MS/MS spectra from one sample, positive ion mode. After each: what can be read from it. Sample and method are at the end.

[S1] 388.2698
388.2709 [127] [C20H38NO6+ precursor] 370.2596 [101] [C20H36NO5+ (H2O lost)] 246.1702 [999] [C12H24NO4+ (C8H14O2 lost)] 228.1598 [472] [C12H22NO3+ (C8H16O3 lost)] 210.1492 [372] [C12H20NO2+ (C8H18O4 lost)]
Result: Ion C20H38NO6+, likely [M+H]+ of C20H37NO6; structure open. Estimated probability 0.96. Retention 8.4 min.

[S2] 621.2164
621.2166 [999] [C28H38NaO14+ precursor] 441.1511 [17] [C22H26NaO8+ (C6H12O6 lost)] 411.1418 [137] [C21H24NaO7+] 233.0789 [61] [C11H14NaO4+] 232.0710 [309] [C11H13NaO4+•] 217.0475 [30] [C10H10NaO4+] 203.0528 [212] [C6H12NaO6+] 201.0372 [43] [C6H10NaO6+] 185.0425 [34] [C6H10NaO5+] 149.0599 [27] [C9H9O2+] 121.0649 [17] [C8H9O+] 113.0211 [22] [C3H6NaO3+] 95.0105 [15] [C3H4NaO2+]
Result: Ion C28H38NaO14+, likely [M+Na]+ of C28H38O14; structure open. Estimated probability 0.98. Retention 8.4 min.
Possible structures for C28H38O14 [M+Na]+ (probability): COc1cc(C(OC2OC(CO)C(O)C(O)C2O)C(CO)Oc2c(OC)cc(C=CCO)cc2OC)cc(OC)c1O, p=49%; COc1cc(C(O)C(COC2OC(CO)C(O)C(O)C2O)Oc2c(OC)cc(CC=CO)cc2OC)cc(OC)c1O, p=10%; COc1cc(C(O)C(COC2C(O)OC(CO)C(O)C2O)Oc2c(OC)cc(C=CCO)cc2OC)cc(OC)c1O, p=4%; none of these, p=37%

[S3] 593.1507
431.0979 [168] [C21H19O10+ (C6H10O5 lost)] 413.0874 [718] [C21H17O9+ (C6H12O6 lost)] 395.0767 [541] [C21H15O8+ (C6H14O7 lost)] 385.0927 [50] [C20H17O8+] 377.0667 [50] 369.0609 [87] [C19H13O8+] 367.0818 [282] [C20H15O7+] 353.0662 [135] [C19H13O7+] 351.0502 [64] [C19H11O7+] 349.0716 [58] [C20H13O6+] 339.0871 [203] [C19H15O6+] 339.0497 [86] [C18H11O7+] 329.0656 [236] [C17H13O7+] 327.0497 [89] [C17H11O7+] 325.0705 [258] [C18H13O6+] 323.0552 [203] [C18H11O6+] 313.0700 [139] [C17H13O6+] 311.0548 [190] [C17H11O6+] 299.0547 [999] [C16H11O6+] 297.0752 [91] [C17H13O5+] 287.0548 [167] [C15H11O6+] 85.0286 [93] [C4H5O2+] 71.0495 [60] [C4H7O+]
Result: Ion formula C27H29O15+; adduct and structure open. Likely class: Flavonoids. Estimated probability 1.00. Retention 8.3 min.

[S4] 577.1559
541.1341 [93] [C27H25O12+ (2 H2O lost)] 523.1246 [69] [C27H23O11+ (3 H2O lost)] 505.1138 [49] [C27H21O10+ (H8O4 lost)] 481.1135 [137] [C25H21O10+ (C2H8O4 lost)] 457.1143 [89] [C23H21O10+ (C4H8O4 lost)] 439.1028 [114] [C23H19O9+ (C4H10O5 lost)] 427.1029 [65] [C22H19O9+ (C5H10O5 lost)] 421.0925 [68] 415.1035 [152] [C21H19O9+ (C6H10O5 lost)] 409.0923 [88] [C22H17O8+ (C5H12O6 lost)] 407.0761 [70] 397.0924 [84] [C21H17O8+ (C6H12O6 lost)] 391.0817 [72] 379.0817 [135] [C21H15O7+ (C6H14O7 lost)] 353.0663 [999] [C19H13O7+] 351.0870 [65] [C20H15O6+] 349.1950 [267] 349.0719 [82] [C20H13O6+] 339.0508 [72] [C18H11O7+] 337.0708 [113] [C19H13O6+] 325.0709 [247] [C18H13O6+] 323.0556 [175] [C18H11O6+] 321.0761 [65] [C19H13O5+] 313.0703 [245] [C17H13O6+] 307.0598 [112] [C18H11O5+] 299.0546 [200] [C16H11O6+] 295.0598 [188] [C17H11O5+] 220.1033 [54]
Result: Ion formula C27H29O14+; adduct and structure open. Likely class: Flavonoids. Estimated probability 1.00. Retention 8.4 min.

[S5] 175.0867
175.0871 [844] [C10H11N2O+ precursor] 157.0763 [999] [C10H9N2+ (H2O lost)] 156.0684 [69] 147.1169 [56] 145.0762 [559] [C9H9N2+ (CH2O lost)] 133.1013 [201] 129.0448 [56] [C8H5N2+ (C2H6O lost)] 119.0857 [251] [C9H11+ (CN2O lost)] 105.0700 [79] [C8H9+ (C2H2N2O lost)] 91.0543 [58] [C7H7+ (C3H4N2O lost)]
Result: Ion C10H11N2O+, likely [M+H]+ of C10H10N2O; structure open. Estimated probability 0.98. Retention 8.3 min.

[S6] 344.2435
326.2326 [389] [C18H32NO4+ (H2O lost)] 308.2213 [96] [C18H30NO3+ (2 H2O lost)] 291.1954 [96] [C18H27O3+ (2 H2O + NH3 lost)] 290.2114 [62] [C18H28NO2+ (3 H2O lost)] 226.1441 [73] [C12H20NO3+ (C6H14O2 lost)] 202.1440 [634] [C10H20NO3+ (C8H14O2 lost)] 184.1335 [999] [C10H18NO2+ (C8H16O3 lost)] 182.1543 [55] [C11H20NO+ (C7H14O4 lost)] 166.1229 [398] [C10H16NO+ (C8H18O4 lost)] 158.0815 [271] [C7H12NO3+ (C11H22O2 lost)] 148.1121 [46] [C10H14N+ (C8H20O5 lost)] 138.1280 [79] [C9H16N+] 131.0856 [41] [C10H11+] 128.1070 [43] [C7H14NO+] 121.1013 [57] [C9H13+] 112.0758 [145] [C6H10NO+] 107.0856 [55] [C8H11+] 95.0857 [44] [C7H11+] 93.0700 [84] [C7H9+] 84.0810 [41] [C5H10N+] 84.0446 [45] [C4H6NO+] 81.0701 [145] [C6H9+] 79.0545 [60] [C6H7+] 70.0655 [64] [C4H8N+]
Result: Ion C18H34NO5+, likely [M+H]+ of C18H33NO5; structure open. Estimated probability 0.86. Retention 8.4 min.

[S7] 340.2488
340.2490 [999] [C19H34NO4+ precursor] 322.2373 [228] [C19H32NO3+ (H2O lost)] 294.2422 [111] [C18H32NO2+ (CH2O2 lost)] 291.1953 [111] [C18H27O3+ (CH7NO lost)] 240.1598 [127] [C13H22NO3+ (C6H12O lost)] 216.1599 [379] [C11H22NO3+ (C8H12O lost)] 214.1806 [123] [C12H24NO2+ (C7H10O2 lost)] 212.1648 [97] [C12H22NO2+ (C7H12O2 lost)] 198.1490 [537] [C11H20NO2+ (C8H14O2 lost)] 196.1699 [151] [C12H22NO+ (C7H12O3 lost)] 178.0584 [213] 177.0549 [150] [C10H9O3+ (C9H25NO lost)] 163.0754 [71] [C10H11O2+ (C9H23NO2 lost)] 146.0319 [93] 145.0286 [83] [C9H5O2+ (C10H29NO2 lost)] 130.0502 [53] [C5H8NO3+] 125.0963 [57] [C8H13O+] 121.1013 [55] [C9H13+] 107.0857 [72] [C8H11+] 105.0701 [60] [C8H9+] 95.0857 [86] [C7H11+] 93.0701 [69] [C7H9+] 84.0809 [77] [C5H10N+] 84.0446 [127] [C4H6NO+] 82.0654 [56] [C5H8N+] 81.0701 [287] [C6H9+] 79.0545 [95] [C6H7+] 70.0655 [127] [C4H8N+]
Result: Ion formula C19H34NO4+; adduct and structure open. Estimated probability 1.00. Retention 8.5 min.

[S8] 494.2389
209.0812 [999] [C11H13O4+] 192.0782 [47] 191.0706 [48] [C11H11O3+] 181.0861 [302] [C10H13O3+] 177.0549 [314] [C10H9O3+] 153.0912 [153] [C9H13O2+] 149.0600 [456] [C9H9O2+] 125.0598 [79] [C7H9O2+] 121.0649 [233] [C8H9O+] 106.0414 [171] [C7H6O+•] 93.0700 [44] [C7H9+] 93.0336 [129] [C6H5O+] 91.0543 [59] [C7H7+]
Result: Ion C25H36NO9+, likely [M+NH4]+ of C25H32O9; structure open. Estimated probability 0.98. Retention 8.3 min.
Possible structures for C25H32O9 [M+NH4]+ (probability): COc1cc(C(OC(C)=O)C(C)Oc2c(OC)cc(C=CCO)cc2OC)cc(OC)c1OC, p=12%; none of these, p=88%

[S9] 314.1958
314.1960 [999] [C16H28NO5+ precursor] 296.1852 [81] [C16H26NO4+ (H2O lost)] 254.1752 [435] [C14H24NO3+ (C2H4O2 lost)] 236.1649 [26] [C14H22NO2+ (C2H6O3 lost)] 142.0863 [18] [C7H12NO2+ (C9H16O3 lost)] 86.0602 [33] [C4H8NO+] 70.0655 [251] [C4H8N+]
Result: Ion formula C16H28NO5+; adduct and structure open. Estimated probability 0.99. Retention 8.3 min.

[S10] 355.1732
355.1736 [999] [C16H28NaO7+ precursor] 203.0528 [112] [C6H12NaO6+ (C10H16O lost)] 201.0373 [381] [C6H10NaO6+ (C10H18O lost)] 137.0598 [25] [C8H9O2+]
Result: Ion C16H28NaO7+, likely [M+Na]+ of C16H28O7; structure open. Estimated probability 0.95. Retention 8.4 min.

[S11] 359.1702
197.1174 [999] [C11H17O3+ (C6H10O5 lost)] 179.1069 [416] [C11H15O2+ (C6H12O6 lost)] 161.0964 [117] [C11H13O+ (C6H14O7 lost)] 137.0598 [141] [C8H9O2+] 135.1169 [237] [C10H15+] 133.1013 [182] [C10H13+] 127.0391 [60] [C6H7O3+] 107.0856 [189] [C8H11+] 105.0700 [53] [C8H9+] 97.0285 [66] [C5H5O2+] 93.0700 [62] [C7H9+] 91.0543 [49] [C7H7+] 86.0966 [91] 85.0286 [250] [C4H5O2+]
Result: Ion C17H27O8+, likely [M+H]+ of C17H26O8; structure open. Estimated probability 0.98. Retention 8.3 min.
Possible structures for C17H26O8 [M+H]+ (probability): CC1(C)CC(OC2OC(CO)C(O)C(O)C2O)CC2(C)OC(=O)C=C12, p=38%; none of these, p=62%

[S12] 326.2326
326.2332 [778] [C18H32NO4+ precursor] 308.2220 [513] [C18H30NO3+ (H2O lost)] 291.1954 [186] [C18H27O3+ (H2O + NH3 lost)] 290.2112 [312] [C18H28NO2+ (2 H2O lost)] 282.1700 [820] [C15H24NO4+ (C3H8 lost)] 280.2270 [196] [C17H30NO2+ (CH2O2 lost)] 262.2166 [104] [C17H28NO+ (CH2O2 + H2O lost)] 226.1442 [396] [C12H20NO3+ (C6H12O lost)] 202.1440 [614] [C10H20NO3+ (C8H12O lost)] 200.1647 [111] [C11H22NO2+ (C7H10O2 lost)] 184.1335 [999] [C10H18NO2+ (C8H14O2 lost)] 182.1541 [414] [C11H20NO+ (C7H12O3 lost)] 166.1229 [344] [C10H16NO+ (C8H16O3 lost)] 152.1435 [104] [C10H18N+ (C8H14O4 lost)] 150.1282 [126] [C10H16N+ (C8H16O4 lost)] 136.1122 [155] [C9H14N+ (C9H18O4 lost)] 121.1013 [125] [C9H13+] 119.0858 [115] [C9H11+] 108.0809 [137] [C7H10N+] 107.0857 [171] [C8H11+] 105.0700 [110] [C8H9+] 95.0856 [163] [C7H11+] 93.0700 [185] [C7H9+] 91.0545 [99] [C7H7+] 84.0446 [109] [C4H6NO+] 81.0701 [529] [C6H9+] 79.0545 [175] [C6H7+] 70.0655 [111] [C4H8N+]
Result: Ion formula C18H32NO4+; adduct and structure open. Estimated probability 1.00. Possibly an in-source product of S6. Retention 8.4 min.

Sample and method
Organism listed for the study: Solanum lycopersicum
MS platform: Q Exactive
Extract: methanol-water (1:1)
Material: soil
Method: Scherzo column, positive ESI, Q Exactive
Data set: Tomato Endophyte Positive Mode
Tags: Tomato, Endophyte
